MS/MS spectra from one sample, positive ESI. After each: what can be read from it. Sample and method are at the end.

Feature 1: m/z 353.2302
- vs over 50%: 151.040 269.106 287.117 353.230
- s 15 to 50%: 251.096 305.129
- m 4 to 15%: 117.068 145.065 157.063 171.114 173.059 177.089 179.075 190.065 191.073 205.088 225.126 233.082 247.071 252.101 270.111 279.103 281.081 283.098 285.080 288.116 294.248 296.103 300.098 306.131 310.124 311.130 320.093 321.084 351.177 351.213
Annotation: Unknown. Elutes at 3.2 min.

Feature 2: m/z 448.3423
- vs over 50%: 430.331 [C27H44NO3+ (loss of H2O)]
- s 15 to 50%: 428.315 431.336
- m 4 to 15%: 128.070 [C6H10NO2+] 161.133 [C12H17+] 255.212 [C19H27+ (loss of C8H19NO4)] 273.222 [C19H29O+ (loss of C8H17NO3)] 336.123 429.320 432.339 448.342 [C27H46NO4+ precursor]
- w up to 4%: 100.076 124.076 129.074 140.107 156.104 274.229 325.157
Annotation: Composition C27H46NO4+; not identified further. Class: Steroids and steroid derivatives. Elutes at 3.0 min.

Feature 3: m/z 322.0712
- vs over 50%: 294.077 [C17H12NO4+ (loss of CO)] 322.071 [C18H12NO5+ precursor]
- s 15 to 50%: 295.080
- m 4 to 15%: 279.053
- w up to 4%: 264.065 296.082
Annotation: Composition C18H12NO5+; not identified further. Elutes at 2.4 min.

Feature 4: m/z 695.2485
- vs over 50%: 151.039 [C8H7O3+]
- s 15 to 50%: 137.060 [C8H9O2+] 297.112 [C18H17O4+]
- m 4 to 15%: 152.043 231.066 [C13H11O4+] 259.097 [C15H15O4+] 298.116 321.113 [C20H17O4+] 323.127 335.127 [C21H19O4+] 339.123 [C20H19O5+] 341.104 553.187 [C33H29O8+ (loss of C7H10O3)] 677.238 [C40H37O10+ (loss of H2O)]
- w up to 4%: 138.062 163.075 175.076 189.055 191.071 201.091 260.100 265.086 286.119 307.097 309.110 313.108 322.116 333.112 336.128 347.128 381.131 393.134 419.149 429.131 507.179 525.191
Annotation: Composition C40H39O11+; not identified further. Elutes at 3.5 min.

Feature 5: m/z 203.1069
- vs over 50%: 145.066 188.084 [C12H12O2+•]
- s 15 to 50%: 128.063 [C10H8+•] 143.086 [C11H11+ (loss of C2H4O2)] 173.059 [C11H9O2+ (loss of C2H6)]
- m 4 to 15%: 115.056 117.069 [C9H9+ (loss of C4H6O2)] 129.068 131.083 141.066 146.067 157.065 [C11H9O+ (loss of C2H6O)] 158.074 160.088 [C11H12O+•] 160.989 171.079 172.090 189.083 190.092 203.106 [C13H15O2+ precursor]
- w up to 4%: 118.073
Annotation: Composition C13H15O2+; not identified further. Another ion of the same compound would help confirm this. Elutes at 3.7 min.

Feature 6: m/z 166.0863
- vs over 50%: 103.054 [C8H7+ (loss of CH5NO2)] 120.081 [C8H10N+ phenylalanine immonium]
- m 4 to 15%: 77.040 79.056 84.960 91.056 93.070 [C7H9+ (loss of C2H3NO2)] 104.058 121.084
- w up to 4%: 95.050 [C6H7O+ (loss of C3H5NO)] 118.066 [C8H8N+ (loss of CH4O2)] 119.073
Annotation: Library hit: Phenylalanine; C9H11NO2; [M+H]+; c1cccc(CC(N)C(=O)O)c1. Compound class: Organic acids and derivatives > Carboxylic acids and derivatives. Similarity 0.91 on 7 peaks. Elutes at 0.5 min.

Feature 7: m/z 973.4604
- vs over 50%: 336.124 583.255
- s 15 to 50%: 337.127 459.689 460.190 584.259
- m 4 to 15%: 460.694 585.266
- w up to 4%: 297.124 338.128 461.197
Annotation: Not annotated. Elutes at 3.7 min.

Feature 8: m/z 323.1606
- vs over 50%: 124.076 [C7H10NO+ (loss of C9H13NO4)]
- s 15 to 50%: 294.076
- m 4 to 15%: 96.081 [C6H10N+] 106.066 125.080 136.076 [C8H10NO+ (loss of C8H13NO4)] 137.060 [C8H9O2+ (loss of C8H14N2O3)] 164.072 182.082 [C9H12NO3+ (loss of C7H11NO2)] 238.087 [C15H12NO2+ (loss of CH11NO3)] 239.094 246.114 260.129 [C15H18NO3+ (loss of CH5NO2)] 266.082 298.107
- w up to 4%: 81.058 138.091 165.055 200.103 202.108 214.121 247.117 271.083 288.123 306.134
Annotation: Composition C16H23N2O5+; not identified further. Elutes at 2.5 min.

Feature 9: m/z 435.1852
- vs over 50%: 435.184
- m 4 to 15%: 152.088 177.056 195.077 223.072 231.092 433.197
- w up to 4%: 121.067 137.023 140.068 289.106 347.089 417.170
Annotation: Not annotated. Elutes at 2.4 min.

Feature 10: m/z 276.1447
- vs over 50%: 230.139 [C11H20NO4+ (loss of CH2O2)]
- s 15 to 50%: 112.039 [C5H6NO2+ (loss of C7H16O4)] 161.068 212.129 [C11H18NO3+ (loss of CH2O2 + H2O)] 258.133 276.143 [C12H22NO6+ precursor]
- m 4 to 15%: 86.097 [C5H12N+ (loss of C7H10O6)] 87.031 88.040 [C3H6NO2+ (loss of C9H16O4)] 96.044 [C5H6NO+ (loss of C7H16O5)] 97.029 [C5H5O2+ (loss of C7H17NO4)] 98.097 [C6H12N+ (loss of C6H10O6)] 100.039 [C4H6NO2+ (loss of C8H16O4)] 115.039 [C5H7O3+ (loss of C7H15NO3)] 126.057 127.039 [C6H7O3+ (loss of C6H15NO3)] 128.108 [C7H14NO+ (loss of C5H8O5)] 138.054 140.105 143.056 156.065 163.059 164.106 [C10H14NO+ (loss of C2H8O5)] 166.122 [C10H16NO+ (loss of C2H6O5)] 168.103 169.073 170.118 [C9H16NO2+ (loss of C3H6O4)] 182.118 [C10H16NO2+ (loss of C2H6O4)] 194.117 [C11H16NO2+ (loss of CH6O4)] 210.110 215.096 231.142 274.109
- w up to 4%: 84.045 85.029 216.120
Annotation: Composition C12H22NO6+; not identified further. Class: Carboxylic acids and derivatives. Elutes at 0.4 min.
Candidates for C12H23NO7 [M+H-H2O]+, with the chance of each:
- CC(C)CC(NCC(=O)C(O)C(O)C(O)CO)C(=O)O 0.18
- CC(C)CC(NC(C=O)C(O)C(O)C(O)CO)C(=O)O 0.16
- not listed 0.66

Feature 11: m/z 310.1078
- vs over 50%: 295.084 [C17H13NO4+•]
- s 15 to 50%: 296.088 310.108 [C18H16NO4+ precursor]
- m 4 to 15%: 267.090 [C16H13NO3+•]
- w up to 4%: 297.090
Annotation: Likely formula C18H15NO4 ([M+H]+, ion C18H16NO4+). Elutes at 2.6 min.

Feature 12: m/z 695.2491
- vs over 50%: 151.039 [C8H7O3+]
- s 15 to 50%: 137.060 [C8H9O2+] 297.112 [C18H17O4+]
- m 4 to 15%: 152.042 231.065 [C13H11O4+] 259.097 [C15H15O4+] 298.116 321.112 [C20H17O4+] 323.128 [C20H19O4+] 335.129 [C21H19O4+] 339.123 [C20H19O5+] 341.103 [C19H17O6+] 553.186 [C33H29O8+ (loss of C7H10O3)]
- w up to 4%: 138.064 163.075 175.076 187.075 189.054 191.070 201.092 237.091 257.080 265.086 286.120 307.096 309.113 313.108 322.117 336.131 347.128 381.133 417.133 419.149 429.135 525.191 677.237
Annotation: Composition C40H39O11+; not identified further. Elutes at 3.5 min.

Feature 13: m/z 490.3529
- vs over 50%: 430.332 [C27H44NO3+ (loss of C2H4O2)]
- s 15 to 50%: 161.133 [C12H17+] 255.211 [C19H27+] 273.222 [C19H29O+] 383.295 [C26H39O2+ (loss of C3H9NO3)] 412.321 [C27H42NO2+ (loss of C2H6O3)] 431.336 472.342 [C29H46NO4+ (loss of H2O)] 490.353 [C29H48NO5+ precursor]
- m 4 to 15%: 121.065 [C8H9O+] 161.096 [C11H13O+] 165.091 [C10H13O2+] 178.122 [C11H16NO+] 274.226 384.298 413.324 432.337 473.345
- w up to 4%: 147.117 156.102 159.117 162.136 164.108 179.107 215.179 256.214 401.306
Annotation: Composition C29H48NO5+; not identified further. Class: Steroids and steroid derivatives. Elutes at 3.2 min.

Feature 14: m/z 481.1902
- vs over 50%: 481.190 [C18H34NaO13+ precursor]
- m 4 to 15%: 421.168 [C16H30NaO11+ (loss of C2H4O2)] 463.179 [C18H32NaO12+ (loss of H2O)]
- w up to 4%: 186.089 214.012 240.077 245.033 301.132 361.143 422.173 464.189
Annotation: Likely formula C18H34O13 ([M+Na]+, ion C18H34NaO13+). Elutes at 0.6 min.

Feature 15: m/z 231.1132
- vs over 50%: 158.096 [C11H12N+ (loss of C2H3NO2)]
- s 15 to 50%: 130.066 [C9H8N+ indolylmethyl (quinolinium)] 143.073 [C10H9N+•] 168.080 [C12H10N+ (loss of CH5NO2)]
- m 4 to 15%: 144.079 146.062 154.066 [C11H8N+ (loss of C2H7NO2)] 156.081 [C11H10N+ (loss of C2H5NO2)] 157.088 159.098 169.087 170.058 170.093 188.072
- w up to 4%: 129.071 145.089 167.073
Annotation: Level 2: Tetrahydroharman-3-carboxylic acid | C13H14N2O2 | [M+H]+ | CC1NC(C(=O)O)Cc2c1[nH]c1ccccc21. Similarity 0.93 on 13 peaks. Elutes at 2.2 min.

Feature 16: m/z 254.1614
- vs over 50%: 195.113 [C10H15N2O2+ (loss of CH5N3)]
- s 15 to 50%: 125.071 [C6H9N2O+ (loss of C5H11N3O)] 167.118 [C9H15N2O+ (loss of C2H5N3O)]
- m 4 to 15%: 98.060 [C5H8NO+ (loss of C6H12N4O)] 194.129 [C10H16N3O+ (loss of CH4N2O)] 196.116 254.160 [C11H20N5O2+ precursor]
- w up to 4%: 70.065 154.074 168.121
Annotation: Composition C11H20N5O2+; not identified further. Class: Carboxylic acids and derivatives. Elutes at 0.5 min.

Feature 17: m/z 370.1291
- vs over 50%: 292.097 [C18H14NO3+ (loss of C2H6O3)] 310.106 342.134 [C19H20NO5+ (loss of CO)]
- s 15 to 50%: 293.101 309.100 [C18H15NO4+•] 312.087 [C17H14NO5+ (loss of C3H6O)] 326.102 [C18H16NO5+ (loss of C2H4O)] 327.109 343.137
- m 4 to 15%: 176.072 [C10H10NO2+ (loss of C10H10O4)] 189.081 248.069 252.103 [C16H14NO2+ (loss of C4H6O4)] 278.083 279.085 280.098 [C17H14NO3+ (loss of C3H6O3)] 281.105 284.093 [C16H14NO4+ (loss of C4H6O2)] 291.089 294.082 295.082 308.092 [C18H14NO4+ (loss of C2H6O2)] 311.112 313.090 324.124 [C19H18NO4+ (loss of CH2O2)] 328.112 336.086 [C19H14NO5+ (loss of CH6O)] 337.095 352.117 370.130 [C20H20NO6+ precursor]
- w up to 4%: 190.089 264.100 266.081 282.109 297.104 341.126
Annotation: Likely formula C20H19NO6 ([M+H]+, ion C20H20NO6+). Elutes at 3.6 min.
Candidates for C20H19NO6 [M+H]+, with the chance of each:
- COc1ccc(C=C2c3cc4c(cc3CCN2C=O)OCO4)c(O)c1OC 0.08
- COc1c(O)ccc(-c2ccc3cc(O)c(O)cc3c2N(C)C=O)c1OC (in silico) 0.04
- not listed 0.88

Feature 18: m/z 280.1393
- vs over 50%: 216.123 [C10H18NO4+ (loss of CH2O2 + H2O)]
- s 15 to 50%: 84.081 [C5H10N+ (loss of C6H12O7)] 161.069 198.113 [C10H16NO3+ (loss of CH6O4)] 244.117 [C11H18NO5+ (loss of 2 H2O)] 262.129 [C11H20NO6+ (loss of H2O)]
- m 4 to 15%: 72.082 [C4H10N+] 86.096 [C5H12N+ (loss of C6H10O7)] 87.033 97.028 [C5H5O2+ (loss of C6H17NO5)] 102.091 [C5H12NO+ (loss of C6H10O6)] 112.040 [C5H6NO2+ (loss of C6H16O5)] 114.091 [C6H12NO+ (loss of C5H10O6)] 126.092 [C7H12NO+ (loss of C4H10O6)] 127.038 128.071 [C6H10NO2+ (loss of C5H12O5)] 130.086 [C6H12NO2+ (loss of C5H10O5)] 143.059 150.091 [C9H12NO+ (loss of C2H10O6)] 154.086 [C8H12NO2+ (loss of C3H10O5)] 156.103 168.102 [C9H14NO2+ (loss of C2H8O5)] 180.101 [C10H14NO2+ (loss of CH8O5)] 196.097 [C10H14NO3+ (loss of CH8O4)] 214.107 [C10H16NO4+ (loss of CH6O3)] 217.126 234.136 242.101 263.131
- w up to 4%: 85.030 112.075 118.088 138.089 152.110 172.099 245.123
Annotation: Likely formula C11H21NO7 ([M+H]+, ion C11H22NO7+). Class: Carboxylic acids and derivatives. Elutes at 0.3 min.
Candidates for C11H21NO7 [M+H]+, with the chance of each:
- CC(C)C(NCC(=O)C(O)C(O)C(O)CO)C(=O)O 0.22
- N-(1-Deoxy-1-fructosyl)valine, CC(C)C(NCC1(O)OC(CO)C(O)C1O)C(=O)O 0.20
- N-(1-deoxy-fructopyranos-1-yl)-valine betaine, CC(C)C(NCC1(O)OCC(O)C(O)C1O)C(=O)O 0.19
- CC(C)C(NC(C=O)C(O)C(O)C(O)CO)C(=O)O 0.08
- not listed 0.31
